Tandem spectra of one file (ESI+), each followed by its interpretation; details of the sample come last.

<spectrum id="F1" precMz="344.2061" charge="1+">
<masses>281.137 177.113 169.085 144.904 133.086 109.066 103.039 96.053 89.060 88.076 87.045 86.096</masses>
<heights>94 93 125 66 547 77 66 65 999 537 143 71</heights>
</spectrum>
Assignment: Ion formula probably C17H30NO6+. (p = 0.74). Elutes at 7.9 min. Collision energy 30.
Peak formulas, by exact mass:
  m/z 177.113 C8H17O4+ (loss of C9H13NO2)
  m/z 133.086 C6H13O3+
  m/z 109.066 C7H9O+
  m/z 103.039 C4H7O3+
  m/z 89.060 C4H9O2+
  m/z 87.045 C4H7O2+

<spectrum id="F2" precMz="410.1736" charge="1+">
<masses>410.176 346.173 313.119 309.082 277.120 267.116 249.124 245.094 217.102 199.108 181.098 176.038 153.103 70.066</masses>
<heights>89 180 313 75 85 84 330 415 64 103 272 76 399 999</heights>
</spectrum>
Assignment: C19H28N3O5S+; most likely C19H27N3O5S as [M+H]+. No structure assigned. Likely class: Polypeptides. (p = 0.99). Elutes at 8.0 min. Collision energy 30.
Chance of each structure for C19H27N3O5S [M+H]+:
  CS(=O)CCC(NC(=O)C1CCCN1)C(=O)NC(Cc1ccccc1)C(=O)O (in silico) (22%)
  something else (78%)
Peak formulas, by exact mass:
  m/z 410.176 C19H28N3O5S+ (precursor)
  m/z 313.119 C17H17N2O4+ (loss of C2H11NOS)
  m/z 267.116 C13H19N2O2S+ (loss of C6H9NO3)
  m/z 249.124 C13H17N2O3+ (loss of C6H11NO2S)
  m/z 199.108 C9H15N2O3+
  m/z 181.098 C9H13N2O2+
  m/z 176.038 C6H10NO3S+
  m/z 153.103 C8H13N2O+
  m/z 70.066 C4H8N+

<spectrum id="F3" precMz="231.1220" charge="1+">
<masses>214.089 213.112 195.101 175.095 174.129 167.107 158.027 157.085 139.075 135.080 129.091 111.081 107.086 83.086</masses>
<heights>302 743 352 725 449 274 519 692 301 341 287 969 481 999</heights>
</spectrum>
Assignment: Composition C11H19O5+; not identified further. (p = 0.99). Elutes at 8.1 min. Collision energy 30.
Chance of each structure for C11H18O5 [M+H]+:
  8-(oxiran-2-ylmethoxy)-8-oxooctanoic acid, O=C(O)CCCCCCC(=O)OCC1CO1 (15%)
  something else (85%)
Peak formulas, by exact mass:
  m/z 213.112 C11H17O4+ (loss of H2O)
  m/z 195.101 C11H15O3+ (loss of 2 H2O)
  m/z 167.107 C10H15O2+ (loss of CH2O2 + H2O)
  m/z 139.075 C8H11O2+ (loss of C3H8O3)
  m/z 135.080 C9H11O+ (loss of C2H8O4)
  m/z 129.091 C7H13O2+ (loss of C4H6O3)
  m/z 111.081 C7H11O+ (loss of C4H8O4)
  m/z 107.086 C8H11+ (loss of C3H8O5)
  m/z 83.086 C6H11+ (loss of C5H8O5)

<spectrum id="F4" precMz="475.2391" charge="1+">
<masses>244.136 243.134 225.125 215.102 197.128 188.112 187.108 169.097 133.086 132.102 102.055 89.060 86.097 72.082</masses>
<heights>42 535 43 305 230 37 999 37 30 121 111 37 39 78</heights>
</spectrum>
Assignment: Composition C20H35N4O9+; not identified further. Likely class: Polypeptides. (p = 0.98). Elutes at 8.2 min. Collision energy 30.
Peak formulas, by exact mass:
  m/z 225.125 C11H17N2O3+
  m/z 215.102 C9H15N2O4+
  m/z 187.108 C8H15N2O3+
  m/z 132.102 C6H14NO2+
  m/z 102.055 C4H8NO2+
  m/z 72.082 C4H10N+

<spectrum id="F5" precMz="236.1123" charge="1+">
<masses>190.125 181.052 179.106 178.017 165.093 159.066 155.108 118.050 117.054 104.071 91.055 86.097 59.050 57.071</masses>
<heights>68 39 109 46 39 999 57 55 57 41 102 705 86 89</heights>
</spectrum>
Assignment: Composition C9H18NO6+; not identified further. (p = 0.94). Elutes at 8.2 min. Collision energy 30.
Peak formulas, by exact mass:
  m/z 159.066 C7H11O4+ (loss of C2H7NO2)
  m/z 117.054 C5H9O3+ (loss of C4H9NO3)
  m/z 91.055 C7H7+ (loss of C2H11NO6)
  m/z 59.050 C3H7O+ (loss of C6H11NO5)
  m/z 57.071 C4H9+ (loss of C5H9NO6)

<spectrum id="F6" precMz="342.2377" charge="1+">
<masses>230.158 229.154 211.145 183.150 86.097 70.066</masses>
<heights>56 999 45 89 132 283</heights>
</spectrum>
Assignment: Neutral formula C17H31N3O4 ([M+H]+); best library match diprotin A, SMILES CCC(C)C(N)C(=O)N1CCCC1C(=O)NC(C(=O)O)C(C)CC. No standard was run, so an isomer is possible. Class: Organic acids and derivatives > Carboxylic acids and derivatives. Elutes at 8.2 min. Collision energy 30.
Peak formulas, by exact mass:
  m/z 211.145 C11H19N2O2+ (loss of C6H13NO2)
  m/z 183.150 C10H19N2O+ (loss of C7H13NO3)
  m/z 86.097 C5H12N+
  m/z 70.066 C4H8N+

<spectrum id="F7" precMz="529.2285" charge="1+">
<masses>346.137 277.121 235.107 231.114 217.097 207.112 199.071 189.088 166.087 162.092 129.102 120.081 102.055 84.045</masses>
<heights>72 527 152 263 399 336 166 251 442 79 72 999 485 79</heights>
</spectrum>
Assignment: C26H33N4O8+; most likely C26H32N4O8 as [M+H]+. No structure assigned. Likely class: Polypeptides. (p = 0.97). Elutes at 8.2 min. Collision energy 30.
Chance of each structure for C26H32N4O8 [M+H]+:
  NC(Cc1ccccc1)C(=O)NC(CO)C(=O)NC(CCC(=O)O)C(=O)NC(Cc1ccccc1)C(=O)O (in silico) (7%)
  NC(CCC(=O)O)C(=O)NC(Cc1ccccc1)C(=O)NC(CO)C(=O)NC(Cc1ccccc1)C(=O)O (in silico) (4%)
  NC(Cc1ccccc1)C(=O)NC(CCC(=O)O)C(=O)NC(CO)C(=O)NC(Cc1ccccc1)C(=O)O (in silico) (3%)
  something else (86%)
Peak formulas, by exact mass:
  m/z 231.114 C13H15N2O2+
  m/z 217.097 C12H13N2O2+
  m/z 199.071 C8H11N2O4+
  m/z 189.088 C7H13N2O4+
  m/z 166.087 C9H12NO2+
  m/z 162.092 C10H12NO+
  m/z 129.102 C6H13N2O+
  m/z 120.081 C8H10N+
  m/z 102.055 C4H8NO2+
  m/z 84.045 C4H6NO+

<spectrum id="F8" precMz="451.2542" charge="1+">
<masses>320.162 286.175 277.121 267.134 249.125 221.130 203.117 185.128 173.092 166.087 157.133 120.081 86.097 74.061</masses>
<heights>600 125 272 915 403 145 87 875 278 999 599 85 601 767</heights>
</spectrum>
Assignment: C22H35N4O6+; most likely C22H34N4O6 as [M+H]+. No structure assigned. (p = 1.00). Elutes at 8.2 min. Collision energy 30.
Peak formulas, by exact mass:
  m/z 320.162 C16H22N3O4+ (loss of C6H13NO2)
  m/z 249.125 C13H17N2O3+
  m/z 221.130 C12H17N2O2+
  m/z 173.092 C7H13N2O3+
  m/z 166.087 C9H12NO2+
  m/z 157.133 C8H17N2O+
  m/z 120.081 C8H10N+
  m/z 86.097 C5H12N+
  m/z 74.061 C3H8NO+

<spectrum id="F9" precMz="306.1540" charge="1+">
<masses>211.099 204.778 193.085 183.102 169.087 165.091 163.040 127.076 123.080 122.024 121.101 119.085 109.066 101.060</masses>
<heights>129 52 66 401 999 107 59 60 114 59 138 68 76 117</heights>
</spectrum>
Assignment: C13H24NO7+; most likely C13H20O7 as [M+NH4]+. No structure assigned. (p = 0.97). Elutes at 8.2 min. Collision energy 30.
Peak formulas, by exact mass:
  m/z 183.102 C10H15O3+ (loss of C3H9NO4)
  m/z 169.087 C9H13O3+ (loss of C4H11NO4)
  m/z 165.091 C10H13O2+ (loss of C3H11NO5)
  m/z 163.040 C9H7O3+ (loss of C4H17NO4)
  m/z 127.076 C7H11O2+ (loss of C6H13NO5)
  m/z 123.080 C8H11O+ (loss of C5H13NO6)
  m/z 121.101 C9H13+ (loss of C4H11NO7)
  m/z 119.085 C9H11+ (loss of C4H13NO7)
  m/z 109.066 C7H9O+ (loss of C6H15NO6)
  m/z 101.060 C5H9O2+

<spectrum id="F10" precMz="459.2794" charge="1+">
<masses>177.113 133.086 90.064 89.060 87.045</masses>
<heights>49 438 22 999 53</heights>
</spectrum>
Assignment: [M+H]+ of C20H42O11: decaethylene glycol, OCCOCCOCCOCCOCCOCCOCCOCCOCCOCCO. Likely class: Organooxygen compounds. (p = 0.92). Elutes at 8.3 min. Collision energy 30.
Chance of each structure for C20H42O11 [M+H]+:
  decaethylene glycol, OCCOCCOCCOCCOCCOCCOCCOCCOCCOCCO (92%)
  something else (8%)
Peak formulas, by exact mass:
  m/z 177.113 C8H17O4+
  m/z 133.086 C6H13O3+
  m/z 89.060 C4H9O2+
  m/z 87.045 C4H7O2+

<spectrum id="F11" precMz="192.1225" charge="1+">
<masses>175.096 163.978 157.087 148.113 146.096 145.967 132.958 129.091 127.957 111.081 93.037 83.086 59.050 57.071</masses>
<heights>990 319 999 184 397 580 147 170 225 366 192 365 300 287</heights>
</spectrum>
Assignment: C8H18NO4+; most likely C8H14O4 as [M+NH4]+. No structure assigned. (p = 0.99). Elutes at 8.5 min. Collision energy 30.
Peak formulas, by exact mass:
  m/z 175.096 C8H15O4+ (loss of NH3)
  m/z 157.087 C8H13O3+ (loss of H2O + NH3)
  m/z 129.091 C7H13O2+ (loss of CH5NO2)
  m/z 111.081 C7H11O+ (loss of CH7NO3)
  m/z 83.086 C6H11+ (loss of C2H7NO4)
  m/z 59.050 C3H7O+ (loss of C5H11NO3)
  m/z 57.071 C4H9+ (loss of C4H9NO4)

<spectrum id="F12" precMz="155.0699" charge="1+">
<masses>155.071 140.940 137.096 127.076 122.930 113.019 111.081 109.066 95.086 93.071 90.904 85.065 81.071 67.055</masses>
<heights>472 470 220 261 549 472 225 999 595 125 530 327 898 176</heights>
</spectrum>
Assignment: Composition C8H11O3+; not identified further. (p = 0.99). Elutes at 8.7 min. Collision energy 30.
Peak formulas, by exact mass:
  m/z 155.071 C8H11O3+ (precursor)
  m/z 127.076 C7H11O2+ (loss of CO)
  m/z 111.081 C7H11O+ (loss of CO2)
  m/z 109.066 C7H9O+ (loss of CH2O2)
  m/z 93.071 C7H9+ (loss of CH2O3)
  m/z 85.065 C5H9O+ (loss of C3H2O2)
  m/z 81.071 C6H9+ (loss of C2H2O3)
  m/z 67.055 C5H7+ (loss of C3H4O3)

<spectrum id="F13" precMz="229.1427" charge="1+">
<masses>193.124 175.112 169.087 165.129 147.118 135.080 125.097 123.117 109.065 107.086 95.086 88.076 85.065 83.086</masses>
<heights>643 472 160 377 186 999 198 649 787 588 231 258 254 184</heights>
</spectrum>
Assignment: C12H21O4+; most likely C12H20O4 as [M+H]+. No structure assigned. (p = 0.96). Elutes at 8.7 min. Collision energy 30.
Peak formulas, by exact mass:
  m/z 193.124 C12H17O2+ (loss of 2 H2O)
  m/z 175.112 C12H15O+ (loss of 3 H2O)
  m/z 169.087 C9H13O3+ (loss of C3H8O)
  m/z 165.129 C11H17O+ (loss of CH2O2 + H2O)
  m/z 147.118 C11H15+ (loss of CH6O4)
  m/z 135.080 C9H11O+ (loss of C3H10O3)
  m/z 125.097 C8H13O+ (loss of C4H8O3)
  m/z 123.117 C9H15+ (loss of C3H6O4)
  m/z 109.065 C7H9O+ (loss of C5H12O3)
  m/z 107.086 C8H11+ (loss of C4H10O4)
  m/z 95.086 C7H11+ (loss of C5H10O4)
  m/z 85.065 C5H9O+ (loss of C7H12O3)
  m/z 83.086 C6H11+ (loss of C6H10O4)

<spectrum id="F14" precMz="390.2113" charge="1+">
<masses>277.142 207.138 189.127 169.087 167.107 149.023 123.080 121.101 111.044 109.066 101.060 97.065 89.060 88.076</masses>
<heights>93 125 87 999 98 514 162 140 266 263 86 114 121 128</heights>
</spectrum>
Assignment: Composition C18H32NO8+; not identified further. (p = 0.91). Elutes at 8.9 min. Collision energy 30.
Peak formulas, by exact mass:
  m/z 207.138 C13H19O2+ (loss of C5H13NO6)
  m/z 169.087 C9H13O3+
  m/z 167.107 C10H15O2+
  m/z 149.023 C8H5O3+
  m/z 123.080 C8H11O+
  m/z 121.101 C9H13+
  m/z 111.044 C6H7O2+
  m/z 109.066 C7H9O+
  m/z 101.060 C5H9O2+
  m/z 97.065 C6H9O+
  m/z 89.060 C4H9O2+

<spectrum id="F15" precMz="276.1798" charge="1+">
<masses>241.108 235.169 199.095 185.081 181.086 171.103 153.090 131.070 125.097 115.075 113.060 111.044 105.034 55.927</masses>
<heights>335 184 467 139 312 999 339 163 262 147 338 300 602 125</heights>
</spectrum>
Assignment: Composition C13H26NO5+; not identified further. Another ion of the same compound would help confirm this. (p = 0.93). Elutes at 8.9 min. Collision energy 30.
Peak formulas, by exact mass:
  m/z 181.086 C10H13O3+ (loss of C3H13NO2)
  m/z 171.103 C9H15O3+ (loss of C4H11NO2)
  m/z 125.097 C8H13O+ (loss of C5H13NO4)
  m/z 115.075 C6H11O2+ (loss of C7H15NO3)
  m/z 113.060 C6H9O2+ (loss of C7H17NO3)
  m/z 111.044 C6H7O2+ (loss of C7H19NO3)
  m/z 105.034 C7H5O+ (loss of C6H21NO4)

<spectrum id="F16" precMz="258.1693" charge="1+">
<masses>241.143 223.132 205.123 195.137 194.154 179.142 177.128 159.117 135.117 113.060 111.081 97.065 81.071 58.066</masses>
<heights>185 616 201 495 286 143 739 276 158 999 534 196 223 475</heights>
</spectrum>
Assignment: Composition C13H24NO4+; not identified further. (p = 0.93). Elutes at 8.9 min. Collision energy 30.
Peak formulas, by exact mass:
  m/z 241.143 C13H21O4+ (loss of NH3)
  m/z 205.123 C13H17O2+ (loss of 2 H2O + NH3)
  m/z 194.154 C12H20NO+ (loss of CH2O2 + H2O)
  m/z 177.128 C12H17O+ (loss of CH7NO3)
  m/z 159.117 C12H15+ (loss of CH9NO4)
  m/z 135.117 C10H15+ (loss of C3H9NO4)
  m/z 113.060 C6H9O2+ (loss of C7H15NO2)
  m/z 111.081 C7H11O+ (loss of C6H13NO3)
  m/z 97.065 C6H9O+ (loss of C7H15NO3)
  m/z 81.071 C6H9+ (loss of C7H15NO4)

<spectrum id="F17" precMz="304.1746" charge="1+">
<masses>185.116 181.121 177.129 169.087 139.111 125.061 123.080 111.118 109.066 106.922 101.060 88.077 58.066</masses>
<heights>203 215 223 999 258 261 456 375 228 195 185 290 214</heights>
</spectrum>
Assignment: Composition C14H26NO6+; not identified further. (p = 0.96). Elutes at 9.0 min. Collision energy 30.
Peak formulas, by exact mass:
  m/z 177.129 C12H17O+ (loss of C2H9NO5)
  m/z 169.087 C9H13O3+ (loss of C5H13NO3)
  m/z 125.061 C7H9O2+ (loss of C7H17NO4)
  m/z 123.080 C8H11O+ (loss of C6H15NO5)
  m/z 111.118 C8H15+ (loss of C6H11NO6)
  m/z 109.066 C7H9O+ (loss of C7H17NO5)
  m/z 101.060 C5H9O2+
  m/z 88.077 C4H10NO+
  m/z 58.066 C3H8N+

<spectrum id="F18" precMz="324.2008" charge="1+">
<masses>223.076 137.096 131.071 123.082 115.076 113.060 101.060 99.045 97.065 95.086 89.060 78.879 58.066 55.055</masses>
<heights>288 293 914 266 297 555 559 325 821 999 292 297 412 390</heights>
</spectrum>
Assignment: Composition C14H30NO7+; not identified further. (p = 0.93). Elutes at 9.1 min. Collision energy 30.
Peak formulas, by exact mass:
  m/z 137.096 C9H13O+ (loss of C5H17NO6)
  m/z 131.071 C6H11O3+ (loss of C8H19NO4)
  m/z 123.082 C8H11O+
  m/z 115.076 C6H11O2+
  m/z 113.060 C6H9O2+
  m/z 101.060 C5H9O2+
  m/z 99.045 C5H7O2+
  m/z 97.065 C6H9O+
  m/z 95.086 C7H11+
  m/z 89.060 C4H9O2+
  m/z 55.055 C4H7+

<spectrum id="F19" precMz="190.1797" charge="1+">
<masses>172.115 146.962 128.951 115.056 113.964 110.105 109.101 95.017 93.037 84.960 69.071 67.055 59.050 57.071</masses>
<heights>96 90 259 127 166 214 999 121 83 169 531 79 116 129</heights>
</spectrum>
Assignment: C10H24NO2+; most likely C10H20O2 as [M+NH4]+. No structure assigned. (p = 0.97). Elutes at 9.1 min. Collision energy 30.
Peak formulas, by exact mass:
  m/z 109.101 C8H13+ (loss of C2H11NO2)
  m/z 69.071 C5H9+ (loss of C5H15NO2)
  m/z 67.055 C5H7+ (loss of C5H17NO2)
  m/z 59.050 C3H7O+ (loss of C7H17NO)
  m/z 57.071 C4H9+ (loss of C6H15NO2)

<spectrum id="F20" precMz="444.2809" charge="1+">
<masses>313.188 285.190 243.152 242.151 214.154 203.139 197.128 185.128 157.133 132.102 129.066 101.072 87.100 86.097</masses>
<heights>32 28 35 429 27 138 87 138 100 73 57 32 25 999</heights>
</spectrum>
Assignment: C20H38N5O6+; most likely C20H37N5O6 as [M+H]+. No structure assigned. (p = 1.00). Elutes at 9.1 min. Collision energy 30.
Peak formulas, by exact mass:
  m/z 242.151 C11H20N3O3+
  m/z 203.139 C9H19N2O3+
  m/z 185.128 C9H17N2O2+
  m/z 157.133 C8H17N2O+
  m/z 132.102 C6H14NO2+
  m/z 129.066 C5H9N2O2+
  m/z 86.097 C5H12N+

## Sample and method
Species: Homo sapiens
Acquired on: Agilent 6545 QTOF
Preparation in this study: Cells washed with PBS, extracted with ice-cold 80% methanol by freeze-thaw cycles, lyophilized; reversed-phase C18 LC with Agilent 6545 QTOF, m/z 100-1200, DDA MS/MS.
Run details: genotype: control (empty vector); extract: 80% methanol; material: breast cancer cells; strain: MDA-MB-231; chromatography: Reversed phase; Agilent InfityLab Poroshell 120 SB-C18 (100 x 2.1mm, 2.7um)
Study: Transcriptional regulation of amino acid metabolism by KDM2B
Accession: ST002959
